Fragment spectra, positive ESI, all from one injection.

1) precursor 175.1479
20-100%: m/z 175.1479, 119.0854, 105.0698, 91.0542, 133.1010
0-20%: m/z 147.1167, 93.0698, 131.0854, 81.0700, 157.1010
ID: The ion is C13H19+. (p = 0.99). Retention time: 6.7 min.
Annotated peaks: m/z 175.1479 C13H19+ (precursor); m/z 147.1167 C11H15+ (C2H4 lost); m/z 131.0854 C10H11+ (C3H8 lost); m/z 119.0854 C9H11+ (C4H8 lost); m/z 105.0698 C8H9+ (C5H10 lost); m/z 93.0698 C7H9+ (C6H10 lost); m/z 91.0542 C7H7+ (C6H12 lost); m/z 81.0700 C6H9+ (C7H10 lost)

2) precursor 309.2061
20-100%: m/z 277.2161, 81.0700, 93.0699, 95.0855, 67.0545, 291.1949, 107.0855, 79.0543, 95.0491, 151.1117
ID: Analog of FA 18:3;O; mass difference +13.9793, +O -H2. So [M+H]+ of C18H28O4. Likely change: CH2 oxidized to a carbonyl. Treat the relationship as a lead only. Retention time: 6.7 min.
Annotated peaks: m/z 291.1949 C18H27O3+ (H2O lost); m/z 151.1117 C10H15O+; m/z 107.0855 C8H11+; m/z 95.0855 C7H11+; m/z 95.0491 C6H7O+; m/z 93.0699 C7H9+; m/z 81.0700 C6H9+; m/z 79.0543 C6H7+; m/z 67.0545 C5H7+

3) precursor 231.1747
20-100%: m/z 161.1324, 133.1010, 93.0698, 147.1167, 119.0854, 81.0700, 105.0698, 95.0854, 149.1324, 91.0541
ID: The ion is C16H23O+. (p = 1.00). Retention time: 6.7 min.
Annotated peaks: m/z 161.1324 C12H17+ (C4H6O lost); m/z 149.1324 C11H17+ (C5H6O lost); m/z 147.1167 C11H15+ (C5H8O lost); m/z 119.0854 C9H11+; m/z 105.0698 C8H9+; m/z 95.0854 C7H11+; m/z 93.0698 C7H9+; m/z 91.0541 C7H7+; m/z 81.0700 C6H9+

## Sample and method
Source given for the study: environmental samples
Instrument: Q Exactive
Method: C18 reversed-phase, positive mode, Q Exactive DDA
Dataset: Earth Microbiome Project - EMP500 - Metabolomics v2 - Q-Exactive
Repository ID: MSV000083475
